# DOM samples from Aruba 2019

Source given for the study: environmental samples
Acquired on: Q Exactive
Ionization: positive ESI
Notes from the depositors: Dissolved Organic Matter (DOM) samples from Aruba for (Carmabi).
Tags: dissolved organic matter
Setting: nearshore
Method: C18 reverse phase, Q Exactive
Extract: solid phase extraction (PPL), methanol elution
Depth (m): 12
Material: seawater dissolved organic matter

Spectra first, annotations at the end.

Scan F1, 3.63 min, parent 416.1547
87.045: 17 = C4H7O2+ / 89.060: 35 = C4H9O2+ / 99.044: 29 = C5H7O2+ / 103.039: 100 = C4H7O3+ / 133.086: 28 = C6H13O3+ / 289.108: 22 = C16H17O5+ loss of C2H9NO5 / 317.102: 27 = C17H17O6+ loss of CH9NO4 / 317.139: 27 / 335.113: 43 = C17H19O7+ loss of CH7NO3 / 335.150: 23 / 345.097: 18 = C18H17O7+ loss of H9NO3 / 345.134: 25 / 353.122: 24 / 363.107: 36 = C18H19O8+ loss of 2 H2O + NH3 / 363.145: 34 / 381.118: 58 = C18H21O9+ loss of H2O + NH3 / 381.156: 27 / 399.123: 20
Scan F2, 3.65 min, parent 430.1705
87.045: 50 = C4H7O2+ / 89.060: 26 = C4H9O2+ / 99.044: 26 = C5H7O2+ / 103.039: 34 = C4H7O3+ / 285.112: 34 = C17H17O4+ loss of C2H11NO6 / 289.107: 23 = C16H17O5+ loss of C3H11NO5 / 303.123: 36 = C17H19O5+ loss of C2H9NO5 / 313.107: 35 = C18H17O5+ loss of CH11NO5 / 331.118: 60 = C18H19O6+ loss of CH9NO4 / 331.154: 25 / 349.128: 77 = C18H21O7+ loss of CH7NO3 / 359.112: 51 = C19H19O7+ loss of H9NO3 / 359.150: 29 / 367.139: 36 = C18H23O8+ loss of CH5NO2 / 377.123: 84 = C19H21O8+ loss of 2 H2O + NH3 / 377.161: 32 / 395.133: 100 = C19H23O9+ loss of H2O + NH3 / 413.144: 28 = C19H25O10+ loss of NH3
Scan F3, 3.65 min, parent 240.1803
89.060: 4 / 103.076: 100 = C5H11O2+ from *CCOCCOC / 133.086: 3 / 147.102: 16 = C7H15O3+ from *CCOCCOCCOC / 223.154: 13 = C10H23O5+ loss of NH3
Scan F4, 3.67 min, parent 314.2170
87.045: 4 / 89.060: 65 = C4H9O2+ / 103.076: 100 = C5H11O2+ / 133.086: 45 = C6H13O3+ loss of C7H19NO4 / 147.102: 27 = C7H15O3+ loss of C6H17NO4 / 177.112: 9 / 215.106: 3 / 233.117: 4 / 251.091: 3 / 251.128: 3 / 253.165: 3 / 261.111: 5 / 279.086: 4 / 279.122: 8 / 296.113: 5 / 297.097: 3 / 297.134: 6 / 297.191: 43 = C13H29O7+ loss of NH3
Scan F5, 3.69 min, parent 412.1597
241.122: 25 = C16H17O2+ loss of C3H9NO7 / 257.117: 22 = C16H17O3+ loss of C3H9NO6 / 267.101: 23 = C17H15O3+ loss of C2H11NO6 / 269.117: 22 = C17H17O3+ loss of C2H9NO6 / 285.113: 36 = C17H17O4+ loss of C2H9NO5 / 303.123: 23 = C17H19O5+ loss of C2H7NO4 / 313.107: 36 = C18H17O5+ loss of CH9NO4 / 313.143: 37 / 331.118: 70 = C18H19O6+ loss of CH7NO3 / 331.154: 38 / 341.139: 24 / 349.129: 47 = C18H21O7+ loss of CH5NO2 / 359.112: 58 = C19H19O7+ loss of 2 H2O + NH3 / 359.150: 47 / 377.123: 100 = C19H21O8+ loss of H2O + NH3 / 377.161: 56 / 394.150: 33 = C19H24NO8+ loss of H2O / 395.130: 65
Scan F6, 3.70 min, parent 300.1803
86.097: 9 = C5H12N+ / 87.045: 9 = C4H7O2+ / 114.092: 18 = C6H12NO+ loss of C9H14O4 / 116.107: 5 = C6H14NO+ loss of C9H12O4 / 142.086: 10 = C7H12NO2+ loss of C8H14O3 / 151.039: 5 = C8H7O3+ loss of C7H19NO2 / 180.138: 5 = C11H18NO+ loss of C4H8O4 / 185.129: 10 / 190.123: 5 = C12H16NO+ loss of C3H10O4 / 208.133: 10 = C12H18NO2+ loss of C3H8O3 / 219.102: 5 = C13H15O3+ loss of C2H11NO2 / 247.097: 4 / 265.107: 8 / 268.154: 100 = C14H22NO4+ loss of CH4O / 282.134: 4 / 282.170: 5 = C15H24NO4+ loss of H2O / 283.117: 7 / 300.180: 62 = C15H26NO5+ precursor
Scan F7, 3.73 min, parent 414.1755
99.044: 31 = C5H7O2+ / 269.117: 28 = C17H17O3+ loss of C2H11NO6 / 271.133: 22 = C17H19O3+ loss of C2H9NO6 / 273.112: 30 = C16H17O4+ loss of C3H11NO5 / 287.128: 36 = C17H19O4+ loss of C2H9NO5 / 297.112: 26 = C18H17O4+ loss of CH11NO5 / 315.122: 61 = C18H19O5+ loss of CH9NO4 / 315.159: 22 / 333.096: 26 = C17H17O7+ loss of C2H11NO2 / 333.134: 68 = C18H21O6+ loss of CH7NO3 / 343.118: 48 = C19H19O6+ loss of H9NO3 / 351.106: 29 / 351.145: 31 = C18H23O7+ loss of CH5NO2 / 361.090: 27 / 361.128: 91 = C19H21O7+ loss of 2 H2O + NH3 / 379.100: 38 / 379.139: 100 = C19H23O8+ loss of H2O + NH3 / 397.154: 37
Scan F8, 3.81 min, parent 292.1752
86.061: 18 = C4H8NO+ / 99.044: 5 = C5H7O2+ loss of C8H19NO4 / 104.071: 100 = C4H10NO2+ loss of C9H16O4 / 109.066: 5 = C7H9O+ loss of C6H17NO5 / 122.081: 9 = C4H12NO3+ loss of C9H14O3 / 125.096: 4 / 151.075: 4 = C9H11O2+ loss of C4H15NO4 / 165.091: 4 / 169.086: 6 / 193.086: 4 / 211.096: 5 = C11H15O4+ loss of C2H11NO2 / 239.092: 5 / 246.110: 6 / 246.132: 4 / 257.102: 6 / 274.103: 6 / 274.139: 7 / 274.167: 4
Scan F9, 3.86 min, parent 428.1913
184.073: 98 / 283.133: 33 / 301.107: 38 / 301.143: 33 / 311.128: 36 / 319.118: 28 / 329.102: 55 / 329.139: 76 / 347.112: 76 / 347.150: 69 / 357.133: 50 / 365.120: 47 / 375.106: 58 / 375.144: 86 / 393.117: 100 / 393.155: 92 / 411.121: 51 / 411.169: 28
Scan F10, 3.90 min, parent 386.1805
87.045: 39 = C4H7O2+ / 89.060: 100 = C4H9O2+ / 133.086: 56 = C6H13O3+ / 259.133: 26 = C16H19O3+ loss of C2H9NO5 / 283.175: 79 / 287.092: 26 = C16H15O5+ loss of C2H13NO3 / 287.128: 51 = C17H19O4+ loss of CH9NO4 / 305.102: 39 = C16H17O6+ loss of C2H11NO2 / 305.139: 57 = C17H21O5+ loss of CH7NO3 / 315.123: 36 = C18H19O5+ loss of H9NO3 / 323.113: 36 = C16H19O7+ loss of C2H9NO / 333.097: 33 / 333.134: 82 = C18H21O6+ loss of 2 H2O + NH3 / 351.107: 60 / 351.144: 88 = C18H23O7+ loss of H2O + NH3 / 369.046: 25 / 369.118: 29 / 369.155: 41 = C18H25O8+ loss of NH3
Scan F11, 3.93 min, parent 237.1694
85.065: 5 = C5H9O+ loss of C6H16O4 / 87.081: 4 / 93.070: 3 / 101.060: 15 = C5H9O2+ loss of C6H16O3 / 103.076: 100 = C5H11O2+ loss of C6H14O3 / 117.091: 3 / 131.085: 4 / 139.021: 8 / 143.107: 3 / 145.101: 3 / 149.096: 5 = C10H13O+ loss of CH12O4 / 161.117: 9 = C8H17O3+ loss of C3H8O2 / 164.107: 6 / 173.096: 3 / 177.090: 5 / 191.105: 5 / 192.102: 6 / 219.102: 3
Scan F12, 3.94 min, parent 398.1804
215.107: 20 = C14H15O2+ loss of C5H13NO6 / 257.116: 19 / 271.132: 24 = C17H19O3+ loss of C2H9NO5 / 289.107: 24 = C16H17O5+ loss of C3H11NO3 / 299.128: 47 = C18H19O4+ loss of CH9NO4 / 317.102: 34 = C17H17O6+ loss of C2H11NO2 / 317.139: 56 = C18H21O5+ loss of CH7NO3 / 327.123: 29 = C19H19O5+ loss of H9NO3 / 335.112: 29 = C17H19O7+ loss of C2H9NO / 335.150: 26 = C18H23O6+ loss of CH5NO2 / 345.097: 26 / 345.134: 73 = C19H21O6+ loss of 2 H2O + NH3 / 363.107: 52 / 363.145: 100 = C19H23O7+ loss of H2O + NH3 / 380.129: 24 / 381.117: 35 / 381.156: 55 = C19H25O8+ loss of NH3 / 398.180: 23 = C19H28NO8+ precursor

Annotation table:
F1 (416.1547): C18H26NO10+; most likely C18H22O10 as [M+NH4]+. No structure assigned. (p = 0.97)
F2 (430.1705): C19H28NO10+; most likely C19H24O10 as [M+NH4]+. No structure assigned. (p = 0.95)
F3 (240.1803): Best structure, with high confidence: Tetraglyme, COCCOCCOCCOCCOC (C10H22O5, [M+NH4]+). (p = 0.97).
Chance of each structure for C10H22O5 [M+NH4]+: Tetraglyme, COCCOCCOCCOCCOC, p=97%; other, p=3%
F4 (314.2170): C13H32NO7+; most likely C13H28O7 as [M+NH4]+. No structure assigned.
Chance of each structure for C13H28O7 [M+NH4]+: hexaethylene glycol monomethyl ether, COCCOCCOCCOCCOCCOCCO, p=46%; other, p=54%
F5 (412.1597): Ion formula C19H26NO9+; adduct and structure open. (p = 0.99)
F6 (300.1803): Ion formula C15H26NO5+; adduct and structure open. (p = 1.00)
F7 (414.1755): C19H28NO9+; most likely C19H24O9 as [M+NH4]+. No structure assigned. (p = 0.98)
F8 (292.1752): Ion formula probably C13H26NO6+. (p = 0.79)
F9 (428.1913): Unknown.
F10 (386.1805): C18H28NO8+; most likely C18H24O8 as [M+NH4]+. No structure assigned. (p = 0.93)
F11 (237.1694): C11H25O5+; most likely C11H24O5 as [M+H]+. No structure assigned. Class: Organooxygen compounds. (p = 0.98)
F12 (398.1804): C19H28NO8+; most likely C19H24O8 as [M+NH4]+. No structure assigned. (p = 0.99)
